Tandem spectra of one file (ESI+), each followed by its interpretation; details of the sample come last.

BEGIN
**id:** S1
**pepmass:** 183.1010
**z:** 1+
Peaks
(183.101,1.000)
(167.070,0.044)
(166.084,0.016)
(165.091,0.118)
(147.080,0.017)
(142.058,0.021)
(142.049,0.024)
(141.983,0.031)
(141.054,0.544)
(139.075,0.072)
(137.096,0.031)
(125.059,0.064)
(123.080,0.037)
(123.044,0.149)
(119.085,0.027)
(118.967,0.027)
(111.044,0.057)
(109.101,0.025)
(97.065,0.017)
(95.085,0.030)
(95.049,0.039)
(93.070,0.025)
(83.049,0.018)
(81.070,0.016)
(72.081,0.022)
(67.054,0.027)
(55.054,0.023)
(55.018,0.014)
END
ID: Likely formula C10H14O3 ([M+H]+, ion C10H15O3+). Estimated probability 0.92. Elutes at 8.6 min.
Peaks:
55.054 C4H7+ loss of C6H8O3
67.054 C5H7+ loss of C5H8O3
93.070 C7H9+ loss of C3H6O3
95.049 C6H7O+ loss of C4H8O2
95.085 C7H11+ loss of C3H4O3
109.101 C8H13+ loss of C2H2O3
111.044 C6H7O2+ loss of C4H8O
119.085 C9H11+ loss of CH2O2 + H2O
123.044 C7H7O2+ loss of C3H8O
123.080 C8H11O+ loss of C2H4O2
125.059 C7H9O2+ loss of C3H6O
137.096 C9H13O+ loss of CH2O2
139.075 C8H11O2+ loss of C2H4O
141.054 C7H9O3+ loss of C3H6
165.091 C10H13O2+ loss of H2O
167.070 C9H11O3+ loss of CH4
183.101 C10H15O3+ (precursor)

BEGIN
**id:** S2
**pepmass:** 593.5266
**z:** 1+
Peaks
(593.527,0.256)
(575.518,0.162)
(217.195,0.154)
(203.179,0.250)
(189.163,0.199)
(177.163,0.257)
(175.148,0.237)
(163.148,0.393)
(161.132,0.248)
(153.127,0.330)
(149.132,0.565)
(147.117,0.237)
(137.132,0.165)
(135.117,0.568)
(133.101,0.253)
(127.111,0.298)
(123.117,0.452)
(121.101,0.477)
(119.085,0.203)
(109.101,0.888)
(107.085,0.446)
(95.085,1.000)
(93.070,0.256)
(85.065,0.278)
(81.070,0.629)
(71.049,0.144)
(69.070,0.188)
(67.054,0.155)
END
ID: Ion formula probably C41H69O2+. Estimated probability 0.53. Elutes at 8.6 min.
Peaks:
67.054 C5H7+
69.070 C5H9+
71.049 C4H7O+
81.070 C6H9+
85.065 C5H9O+
93.070 C7H9+
95.085 C7H11+
107.085 C8H11+
109.101 C8H13+
119.085 C9H11+
127.111 C8H15O+
133.101 C10H13+
135.117 C10H15+
137.132 C10H17+
147.117 C11H15+
149.132 C11H17+
153.127 C10H17O+
161.132 C12H17+
163.148 C12H19+
175.148 C13H19+
177.163 C13H21+
189.163 C14H21+
203.179 C15H23+
217.195 C16H25+
575.518 C41H67O+ loss of H2O
593.527 C41H69O2+ (precursor)

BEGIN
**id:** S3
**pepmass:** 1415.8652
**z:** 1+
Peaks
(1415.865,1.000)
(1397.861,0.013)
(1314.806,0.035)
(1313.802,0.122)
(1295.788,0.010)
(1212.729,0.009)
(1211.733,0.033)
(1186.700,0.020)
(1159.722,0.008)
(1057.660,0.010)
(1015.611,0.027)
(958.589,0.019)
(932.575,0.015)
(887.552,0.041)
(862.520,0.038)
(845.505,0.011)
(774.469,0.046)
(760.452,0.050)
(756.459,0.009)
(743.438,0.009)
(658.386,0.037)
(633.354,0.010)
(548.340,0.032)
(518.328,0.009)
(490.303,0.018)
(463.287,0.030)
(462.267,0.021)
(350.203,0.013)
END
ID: No annotation. Elutes at 8.6 min.

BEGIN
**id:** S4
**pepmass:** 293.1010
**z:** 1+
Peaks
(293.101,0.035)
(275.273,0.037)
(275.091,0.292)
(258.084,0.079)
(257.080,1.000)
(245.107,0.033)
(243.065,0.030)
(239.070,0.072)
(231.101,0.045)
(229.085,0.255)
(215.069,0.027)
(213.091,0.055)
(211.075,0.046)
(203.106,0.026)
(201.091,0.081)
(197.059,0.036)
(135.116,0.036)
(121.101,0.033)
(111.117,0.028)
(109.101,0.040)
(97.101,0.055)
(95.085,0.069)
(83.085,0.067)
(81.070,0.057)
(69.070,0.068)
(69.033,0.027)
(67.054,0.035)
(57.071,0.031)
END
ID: Level 3: C15H16O6 | [M+H]+ | Altenuene or isomer | C1C(O)C(O)C=C2c3cc(OC)cc(O)c3C(=O)OC12C. Elutes at 8.7 min.
Peaks:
69.033 C4H5O+
197.059 C13H9O2+ loss of C2H8O4
201.091 C13H13O2+ loss of C2H4O4
203.106 C13H15O2+ loss of C2H2O4
211.075 C14H11O2+ loss of CH6O4
213.091 C14H13O2+ loss of CH4O4
215.069 C13H11O3+ loss of C2H6O3
229.085 C14H13O3+ loss of CH2O2 + H2O
231.101 C14H15O3+ loss of CH2O3
239.070 C15H11O3+ loss of 3 H2O
257.080 C15H13O4+ loss of 2 H2O
275.091 C15H15O5+ loss of H2O
293.101 C15H17O6+ (precursor)

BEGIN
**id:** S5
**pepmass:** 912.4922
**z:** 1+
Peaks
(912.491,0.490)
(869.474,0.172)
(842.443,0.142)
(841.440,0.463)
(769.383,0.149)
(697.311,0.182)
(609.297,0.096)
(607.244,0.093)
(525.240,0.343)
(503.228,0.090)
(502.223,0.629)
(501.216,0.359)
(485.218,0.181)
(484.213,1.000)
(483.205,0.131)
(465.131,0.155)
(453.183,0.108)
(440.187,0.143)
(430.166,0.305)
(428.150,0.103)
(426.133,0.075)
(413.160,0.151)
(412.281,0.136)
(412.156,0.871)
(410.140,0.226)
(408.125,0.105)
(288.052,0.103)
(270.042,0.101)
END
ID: No confident match or formula. Elutes at 8.7 min.

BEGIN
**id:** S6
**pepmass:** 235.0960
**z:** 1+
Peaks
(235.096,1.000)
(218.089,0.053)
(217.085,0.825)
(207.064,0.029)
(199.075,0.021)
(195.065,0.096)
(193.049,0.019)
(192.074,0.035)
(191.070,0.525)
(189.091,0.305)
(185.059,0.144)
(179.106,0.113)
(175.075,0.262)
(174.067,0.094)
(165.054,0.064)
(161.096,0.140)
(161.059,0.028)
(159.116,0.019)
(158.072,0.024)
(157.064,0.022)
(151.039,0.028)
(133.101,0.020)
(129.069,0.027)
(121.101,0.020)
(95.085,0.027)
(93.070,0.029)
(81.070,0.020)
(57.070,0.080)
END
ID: Likely formula C13H14O4 ([M+H]+, ion C13H15O4+). Estimated probability 0.84. Elutes at 8.7 min.
Peaks:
57.070 C4H9+ loss of C9H6O4
161.096 C11H13O+ loss of C2H2O3
165.054 C9H9O3+ loss of C4H6O
174.067 C11H10O2+•
175.075 C11H11O2+ loss of C2H4O2
179.106 C11H15O2+ loss of C2O2
185.059 C12H9O2+ loss of CH6O2
189.091 C12H13O2+ loss of CH2O2
191.070 C11H11O3+ loss of C2H4O
195.065 C10H11O4+ loss of C3H4
217.085 C13H13O3+ loss of H2O
235.096 C13H15O4+ (precursor)

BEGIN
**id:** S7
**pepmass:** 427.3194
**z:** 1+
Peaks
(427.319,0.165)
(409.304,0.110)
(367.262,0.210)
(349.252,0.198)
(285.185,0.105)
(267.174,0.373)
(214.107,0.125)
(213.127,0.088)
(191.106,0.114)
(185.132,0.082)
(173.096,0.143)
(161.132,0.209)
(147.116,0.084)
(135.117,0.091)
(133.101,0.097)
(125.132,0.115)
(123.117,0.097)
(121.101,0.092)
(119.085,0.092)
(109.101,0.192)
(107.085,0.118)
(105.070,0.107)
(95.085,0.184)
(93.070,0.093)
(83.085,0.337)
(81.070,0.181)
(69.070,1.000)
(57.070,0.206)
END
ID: The ion is C28H43O3+. Estimated probability 1.00. Elutes at 8.7 min.
Peaks:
57.070 C4H9+
69.070 C5H9+
81.070 C6H9+
83.085 C6H11+
93.070 C7H9+
95.085 C7H11+
105.070 C8H9+
107.085 C8H11+
109.101 C8H13+
119.085 C9H11+
125.132 C9H17+
133.101 C10H13+
135.117 C10H15+
147.116 C11H15+
161.132 C12H17+
173.096 C12H13O+
185.132 C14H17+
191.106 C12H15O2+
213.127 C15H17O+
267.174 C19H23O+ loss of C9H20O2
285.185 C19H25O2+ loss of C9H18O
349.252 C25H33O+ loss of C3H10O2
367.262 C25H35O2+ loss of C3H8O
427.319 C28H43O3+ (precursor)

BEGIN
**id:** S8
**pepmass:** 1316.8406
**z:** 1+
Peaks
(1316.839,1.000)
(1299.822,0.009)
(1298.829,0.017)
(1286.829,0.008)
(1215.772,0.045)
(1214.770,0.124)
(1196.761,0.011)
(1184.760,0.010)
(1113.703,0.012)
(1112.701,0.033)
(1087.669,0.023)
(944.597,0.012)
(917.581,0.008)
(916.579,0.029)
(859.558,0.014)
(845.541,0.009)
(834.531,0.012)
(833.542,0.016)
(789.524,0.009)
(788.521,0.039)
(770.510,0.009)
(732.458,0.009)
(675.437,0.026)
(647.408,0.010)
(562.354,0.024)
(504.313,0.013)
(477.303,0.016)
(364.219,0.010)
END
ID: Unknown. Elutes at 8.7 min.

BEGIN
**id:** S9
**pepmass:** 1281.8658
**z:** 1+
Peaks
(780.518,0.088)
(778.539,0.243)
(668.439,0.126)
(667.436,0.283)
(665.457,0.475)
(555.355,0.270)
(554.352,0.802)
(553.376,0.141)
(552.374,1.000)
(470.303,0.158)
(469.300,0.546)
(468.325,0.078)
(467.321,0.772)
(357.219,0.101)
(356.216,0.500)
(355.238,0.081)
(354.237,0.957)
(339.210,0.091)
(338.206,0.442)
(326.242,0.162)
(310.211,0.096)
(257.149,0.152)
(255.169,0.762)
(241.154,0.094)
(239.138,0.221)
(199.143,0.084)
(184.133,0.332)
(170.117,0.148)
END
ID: Unknown. Elutes at 8.7 min.

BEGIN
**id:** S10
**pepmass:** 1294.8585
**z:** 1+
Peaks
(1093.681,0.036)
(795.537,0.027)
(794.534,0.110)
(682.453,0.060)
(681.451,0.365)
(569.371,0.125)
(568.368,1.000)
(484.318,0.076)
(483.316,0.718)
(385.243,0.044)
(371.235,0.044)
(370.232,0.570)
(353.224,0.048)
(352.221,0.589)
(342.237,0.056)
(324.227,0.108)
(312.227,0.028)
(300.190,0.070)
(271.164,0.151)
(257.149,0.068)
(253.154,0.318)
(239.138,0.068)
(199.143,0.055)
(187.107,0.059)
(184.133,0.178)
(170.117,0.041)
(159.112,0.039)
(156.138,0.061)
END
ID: Unassigned. Elutes at 8.7 min.

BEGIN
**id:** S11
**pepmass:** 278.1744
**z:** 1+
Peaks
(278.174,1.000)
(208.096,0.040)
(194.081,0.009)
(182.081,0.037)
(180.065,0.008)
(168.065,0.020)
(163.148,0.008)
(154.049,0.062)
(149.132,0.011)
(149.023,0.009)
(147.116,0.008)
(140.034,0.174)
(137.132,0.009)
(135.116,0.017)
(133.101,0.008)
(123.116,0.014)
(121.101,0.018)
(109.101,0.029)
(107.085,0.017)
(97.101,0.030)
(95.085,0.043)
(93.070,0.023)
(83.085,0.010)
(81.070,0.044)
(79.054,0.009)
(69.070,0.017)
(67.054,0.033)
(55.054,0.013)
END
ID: Likely formula C16H23NO3 ([M+H]+, ion C16H24NO3+). Estimated probability 0.90. Elutes at 8.7 min.
Peaks:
55.054 C4H7+
67.054 C5H7+
69.070 C5H9+
79.054 C6H7+ loss of C10H17NO3
81.070 C6H9+ loss of C10H15NO3
83.085 C6H11+ loss of C10H13NO3
93.070 C7H9+ loss of C9H15NO3
95.085 C7H11+ loss of C9H13NO3
97.101 C7H13+ loss of C9H11NO3
107.085 C8H11+ loss of C8H13NO3
109.101 C8H13+ loss of C8H11NO3
133.101 C10H13+ loss of C6H11NO3
135.116 C10H15+ loss of C6H9NO3
137.132 C10H17+ loss of C6H7NO3
140.034 C6H6NO3+ loss of C10H18
147.116 C11H15+ loss of C5H9NO3
149.023 C8H5O3+ loss of C8H19N
149.132 C11H17+ loss of C5H7NO3
154.049 C7H8NO3+ loss of C9H16
163.148 C12H19+ loss of C4H5NO3
168.065 C8H10NO3+ loss of C8H14
180.065 C9H10NO3+ loss of C7H14
182.081 C9H12NO3+ loss of C7H12
194.081 C10H12NO3+ loss of C6H12
208.096 C11H14NO3+ loss of C5H10
278.174 C16H24NO3+ (precursor)
Structure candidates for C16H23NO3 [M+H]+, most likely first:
Cordypyridone B, C=CC1(C)CC(C)CC(C)C1c1c(O)ccn(O)c1=O 33%
CC1CC(C)C2c3c(ccn(O)c3=O)OC(C)C2(C)C1 16%
C=CCC1CC(C)CC(C)C1c1c(O)ccn(O)c1=O 12%
Hypocrellutin A, CC1CC(C)C2c3c(ccn(O)c3=O)OC(C)(C1)C2C 10%
none of these 29%

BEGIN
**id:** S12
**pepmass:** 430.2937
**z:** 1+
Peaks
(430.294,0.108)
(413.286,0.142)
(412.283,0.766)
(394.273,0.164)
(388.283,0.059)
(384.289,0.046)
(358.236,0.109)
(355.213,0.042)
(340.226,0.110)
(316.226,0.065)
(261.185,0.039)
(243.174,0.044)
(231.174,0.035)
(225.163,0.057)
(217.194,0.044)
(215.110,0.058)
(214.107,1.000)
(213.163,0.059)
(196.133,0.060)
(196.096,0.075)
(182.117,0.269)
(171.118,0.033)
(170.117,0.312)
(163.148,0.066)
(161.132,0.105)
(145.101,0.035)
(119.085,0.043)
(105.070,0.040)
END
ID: [M+H]+ of C26H39NO4; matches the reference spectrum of C(=O)(c1c(O)c(C(C)CC)n(C)c1O)C1C2C(C)CC(C)CC2C=CC1C1(C)OC1C. Regioisomers cannot be ruled out by MS2. Elutes at 8.7 min.
Peaks:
105.070 C8H9+
119.085 C9H11+
145.101 C11H13+
161.132 C12H17+
163.148 C12H19+
170.117 C9H16NO2+ (piece *c1c(O)c(C(C)CC)n(C)c1O)
182.117 C10H16NO2+
196.096 C10H14NO3+ (piece *C(=O)c1c(O)c(C(C)CC)n(C)c1O)
196.133 C11H18NO2+
213.163 C16H21+
214.107 C10H16NO4+
217.194 C16H25+
225.163 C17H21+
231.174 C16H23O+ loss of C10H17NO3
243.174 C17H23O+ loss of C9H17NO3
261.185 C17H25O2+ (piece *C(=O)C1C2C(C)CC(C)CC2C=CC1C1(C)OC1C)
316.226 C20H30NO2+ loss of C6H10O2
340.226 C22H30NO2+ loss of C4H10O2
358.236 C22H32NO3+ (piece *C1C=CC2CC(C)CC(C)C2C1C(=O)c1c(O)c(C(C)CC)n(C)c1O)
384.289 C25H38NO2+ loss of CH2O2
388.283 C24H38NO3+ loss of C2H2O
394.273 C26H36NO2+ loss of 2 H2O
412.283 C26H38NO3+ loss of H2O
430.294 C26H40NO4+ (precursor)

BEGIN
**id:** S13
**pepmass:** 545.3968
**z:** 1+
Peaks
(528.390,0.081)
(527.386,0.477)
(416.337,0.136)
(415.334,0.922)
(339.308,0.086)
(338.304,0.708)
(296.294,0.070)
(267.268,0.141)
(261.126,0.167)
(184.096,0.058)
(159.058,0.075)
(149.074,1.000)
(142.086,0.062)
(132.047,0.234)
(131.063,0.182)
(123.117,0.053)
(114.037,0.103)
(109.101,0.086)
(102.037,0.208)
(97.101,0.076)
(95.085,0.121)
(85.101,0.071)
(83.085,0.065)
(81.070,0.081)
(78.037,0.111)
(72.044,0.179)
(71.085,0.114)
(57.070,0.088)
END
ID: Likely formula C29H56N2O5S ([M+H]+, ion C29H57N2O5S+). Likely class: Fatty Acyls. Estimated probability 0.96. Elutes at 8.7 min.
Peaks:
57.070 C4H9+
71.085 C5H11+
72.044 C3H6NO+
78.037 C2H8NS+
81.070 C6H9+
83.085 C6H11+
85.101 C6H13+
95.085 C7H11+
97.101 C7H13+
102.037 C4H8NS+
109.101 C8H13+
114.037 C5H8NS+
131.063 C5H11N2S+
132.047 C5H10NOS+
142.086 C7H12NO2+
149.074 C5H13N2OS+
159.058 C6H11N2OS+
184.096 C9H14NO3+
267.268 C18H35O+
296.294 C19H38NO+
338.304 C21H40NO2+
415.334 C23H47N2O2S+ loss of C6H10O3
527.386 C29H55N2O4S+ loss of H2O
Structure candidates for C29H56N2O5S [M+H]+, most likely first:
CCCCCCCCCCCCCCCCCC(=O)SCCNC(=O)CCNC(=O)C(O)C(C)(C)CO (in silico) 21%
none of these 79%

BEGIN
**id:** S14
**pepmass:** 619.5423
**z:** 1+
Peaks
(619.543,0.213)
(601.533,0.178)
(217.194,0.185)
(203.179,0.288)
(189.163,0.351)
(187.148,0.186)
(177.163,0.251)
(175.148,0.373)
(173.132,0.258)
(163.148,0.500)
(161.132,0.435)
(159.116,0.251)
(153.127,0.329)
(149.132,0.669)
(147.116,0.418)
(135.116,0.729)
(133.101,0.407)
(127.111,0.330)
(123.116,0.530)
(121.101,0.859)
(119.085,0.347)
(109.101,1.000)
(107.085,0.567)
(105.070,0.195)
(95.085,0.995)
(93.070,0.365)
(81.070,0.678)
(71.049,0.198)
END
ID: Formula only (level 4): ion C43H71O2+; adduct uncertain. Elutes at 8.8 min.
Peaks:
71.049 C4H7O+
81.070 C6H9+
93.070 C7H9+
95.085 C7H11+
105.070 C8H9+
107.085 C8H11+
109.101 C8H13+
119.085 C9H11+
127.111 C8H15O+
133.101 C10H13+
135.116 C10H15+
147.116 C11H15+
149.132 C11H17+
153.127 C10H17O+
159.116 C12H15+
161.132 C12H17+
163.148 C12H19+
173.132 C13H17+
175.148 C13H19+
177.163 C13H21+
187.148 C14H19+
189.163 C14H21+
203.179 C15H23+
217.194 C16H25+
601.533 C43H69O+ loss of H2O
619.543 C43H71O2+ (precursor)

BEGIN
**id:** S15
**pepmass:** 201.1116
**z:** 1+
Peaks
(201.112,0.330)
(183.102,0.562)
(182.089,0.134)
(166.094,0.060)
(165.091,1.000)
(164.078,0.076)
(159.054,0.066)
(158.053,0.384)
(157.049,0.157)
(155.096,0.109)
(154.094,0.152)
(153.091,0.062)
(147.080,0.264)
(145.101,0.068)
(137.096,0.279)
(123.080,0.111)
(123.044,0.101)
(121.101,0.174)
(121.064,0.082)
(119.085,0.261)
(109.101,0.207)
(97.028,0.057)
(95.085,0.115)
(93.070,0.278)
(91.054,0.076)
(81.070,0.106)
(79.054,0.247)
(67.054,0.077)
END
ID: Likely formula C10H16O4 ([M+H]+, ion C10H17O4+). Estimated probability 0.95. Elutes at 8.8 min.
Peaks:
67.054 C5H7+ loss of C5H10O4
79.054 C6H7+ loss of C4H10O4
81.070 C6H9+ loss of C4H8O4
91.054 C7H7+ loss of C3H10O4
93.070 C7H9+ loss of C3H8O4
95.085 C7H11+ loss of C3H6O4
97.028 C5H5O2+ loss of C5H12O2
109.101 C8H13+ loss of C2H4O4
119.085 C9H11+ loss of CH6O4
121.064 C8H9O+ loss of C2H8O3
123.044 C7H7O2+ loss of C3H10O2
123.080 C8H11O+ loss of C2H6O3
137.096 C9H13O+ loss of CH2O2 + H2O
147.080 C10H11O+ loss of 3 H2O
153.091 C9H13O2+ loss of CH4O2
157.049 C7H9O4+ loss of C3H8
165.091 C10H13O2+ loss of 2 H2O
183.102 C10H15O3+ loss of H2O
201.112 C10H17O4+ (precursor)

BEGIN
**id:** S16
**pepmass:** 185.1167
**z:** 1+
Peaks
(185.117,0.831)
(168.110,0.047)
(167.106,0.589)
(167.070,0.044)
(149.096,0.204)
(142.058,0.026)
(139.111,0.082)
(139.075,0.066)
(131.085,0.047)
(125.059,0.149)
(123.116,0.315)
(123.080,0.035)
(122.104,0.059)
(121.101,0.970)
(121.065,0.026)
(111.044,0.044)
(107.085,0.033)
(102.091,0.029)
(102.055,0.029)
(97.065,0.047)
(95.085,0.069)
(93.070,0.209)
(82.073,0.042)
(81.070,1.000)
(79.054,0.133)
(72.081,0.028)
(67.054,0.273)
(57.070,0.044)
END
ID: Likely formula C10H16O3 ([M+H]+, ion C10H17O3+). Estimated probability 0.94. Elutes at 8.8 min.
Peaks:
57.070 C4H9+ loss of C6H8O3
67.054 C5H7+ loss of C5H10O3
79.054 C6H7+ loss of C4H10O3
81.070 C6H9+ loss of C4H8O3
93.070 C7H9+ loss of C3H8O3
95.085 C7H11+ loss of C3H6O3
97.065 C6H9O+ loss of C4H8O2
111.044 C6H7O2+ loss of C4H10O
125.059 C7H9O2+ loss of C3H8O
131.085 C10H11+ loss of 3 H2O
139.075 C8H11O2+ loss of C2H6O
139.111 C9H15O+ loss of CH2O2
149.096 C10H13O+ loss of 2 H2O
167.106 C10H15O2+ loss of H2O
185.117 C10H17O3+ (precursor)

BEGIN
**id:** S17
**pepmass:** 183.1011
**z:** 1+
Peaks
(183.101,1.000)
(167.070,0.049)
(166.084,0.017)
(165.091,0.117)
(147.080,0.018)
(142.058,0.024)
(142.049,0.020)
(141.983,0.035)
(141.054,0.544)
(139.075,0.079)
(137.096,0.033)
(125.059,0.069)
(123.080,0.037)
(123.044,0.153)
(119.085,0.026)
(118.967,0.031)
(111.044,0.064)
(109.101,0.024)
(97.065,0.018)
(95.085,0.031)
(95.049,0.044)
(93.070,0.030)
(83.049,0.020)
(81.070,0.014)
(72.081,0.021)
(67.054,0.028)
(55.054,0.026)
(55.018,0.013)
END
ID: The ion is C10H15O3+. Estimated probability 1.00. Possibly an in-source product of S15. Elutes at 8.8 min.
Peaks:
55.054 C4H7+ loss of C6H8O3
67.054 C5H7+ loss of C5H8O3
93.070 C7H9+ loss of C3H6O3
95.049 C6H7O+ loss of C4H8O2
95.085 C7H11+ loss of C3H4O3
109.101 C8H13+ loss of C2H2O3
111.044 C6H7O2+ loss of C4H8O
119.085 C9H11+ loss of CH2O2 + H2O
123.044 C7H7O2+ loss of C3H8O
123.080 C8H11O+ loss of C2H4O2
125.059 C7H9O2+ loss of C3H6O
137.096 C9H13O+ loss of CH2O2
139.075 C8H11O2+ loss of C2H4O
141.054 C7H9O3+ loss of C3H6
165.091 C10H13O2+ loss of H2O
167.070 C9H11O3+ loss of CH4
183.101 C10H15O3+ (precursor)

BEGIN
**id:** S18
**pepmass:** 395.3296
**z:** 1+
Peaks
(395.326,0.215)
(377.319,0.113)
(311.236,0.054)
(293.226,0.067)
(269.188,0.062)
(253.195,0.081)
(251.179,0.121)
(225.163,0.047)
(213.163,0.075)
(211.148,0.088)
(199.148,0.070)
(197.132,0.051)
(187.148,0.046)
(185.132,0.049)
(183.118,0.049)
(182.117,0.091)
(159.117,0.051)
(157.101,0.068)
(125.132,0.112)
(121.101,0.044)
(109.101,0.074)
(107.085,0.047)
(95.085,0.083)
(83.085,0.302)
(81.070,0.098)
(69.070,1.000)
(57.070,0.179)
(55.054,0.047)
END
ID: Likely formula C28H42O ([M+H]+, ion C28H43O+). Estimated probability 0.77. Elutes at 8.8 min.
Peaks:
55.054 C4H7+
57.070 C4H9+
69.070 C5H9+
81.070 C6H9+
83.085 C6H11+
95.085 C7H11+
107.085 C8H11+
109.101 C8H13+
125.132 C9H17+
157.101 C12H13+
159.117 C12H15+
185.132 C14H17+
187.148 C14H19+
197.132 C15H17+ loss of C13H26O
199.148 C15H19+ loss of C13H24O
211.148 C16H19+ loss of C12H24O
213.163 C16H21+ loss of C12H22O
225.163 C17H21+ loss of C11H22O
251.179 C19H23+ loss of C9H20O
253.195 C19H25+ loss of C9H18O
293.226 C22H29+ loss of C6H14O
311.236 C22H31O+ loss of C6H12
377.319 C28H41+ loss of H2O
395.326 C28H43O+ (precursor)
Structure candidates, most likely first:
CC(C)C(C)C=CC(C)C1CC=C2C3=C(CCC21C)C1(C)CCC(O)CC1=CC3 as [M+H]+ 34%
Cerevisterol, CC(C)C(C)C=CC(C)C1CCC2C3=CC(O)C4(O)CC(O)CCC4(C)C3CCC21C as [M+H-2H2O]+ 14%
none of these 52%

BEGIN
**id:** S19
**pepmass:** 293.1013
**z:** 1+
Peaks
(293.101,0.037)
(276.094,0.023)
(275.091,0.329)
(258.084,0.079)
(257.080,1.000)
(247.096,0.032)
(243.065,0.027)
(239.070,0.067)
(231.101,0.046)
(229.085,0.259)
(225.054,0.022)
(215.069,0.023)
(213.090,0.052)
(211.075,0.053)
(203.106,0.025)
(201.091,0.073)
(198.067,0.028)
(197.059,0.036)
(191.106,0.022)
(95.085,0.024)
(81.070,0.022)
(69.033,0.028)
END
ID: Altenuene, C15H16O6, [M+H]+, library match (level 2). SMILES COc1cc(O)c2c(c1)C1=CC(O)C(O)CC1(C)OC2=O. Elutes at 8.8 min.
Peaks:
69.033 C4H5O+
191.106 C12H15O2+ loss of C3H2O4
197.059 C13H9O2+ loss of C2H8O4
201.091 C13H13O2+ loss of C2H4O4
203.106 C13H15O2+ loss of C2H2O4
211.075 C14H11O2+ loss of CH6O4
213.090 C14H13O2+ loss of CH4O4
215.069 C13H11O3+ loss of C2H6O3
225.054 C14H9O3+ loss of CH8O3
229.085 C14H13O3+ loss of CH2O2 + H2O
231.101 C14H15O3+ loss of CH2O3
239.070 C15H11O3+ loss of 3 H2O
257.080 C15H13O4+ loss of 2 H2O
275.091 C15H15O5+ loss of H2O
293.101 C15H17O6+ (precursor)

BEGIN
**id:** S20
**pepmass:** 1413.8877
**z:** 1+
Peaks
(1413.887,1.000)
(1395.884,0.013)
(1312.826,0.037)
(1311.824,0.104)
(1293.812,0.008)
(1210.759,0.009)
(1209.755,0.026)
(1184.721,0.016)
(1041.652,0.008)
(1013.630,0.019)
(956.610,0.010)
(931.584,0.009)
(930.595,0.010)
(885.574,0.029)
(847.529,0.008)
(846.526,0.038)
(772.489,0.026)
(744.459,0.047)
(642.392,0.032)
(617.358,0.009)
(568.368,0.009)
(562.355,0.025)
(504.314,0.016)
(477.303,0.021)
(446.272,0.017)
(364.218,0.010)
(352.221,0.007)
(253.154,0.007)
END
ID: Unknown. Elutes at 8.9 min.

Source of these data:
Sample origin: Alternaria
Instrument: Q Exactive
Method: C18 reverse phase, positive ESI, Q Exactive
Extract: ethyl acetate
Time: 3 weeks
Material: fungal culture extract
Project: Chemical and Genetic Fungal Diversity
Tags: LCMS, ALTERNARIA
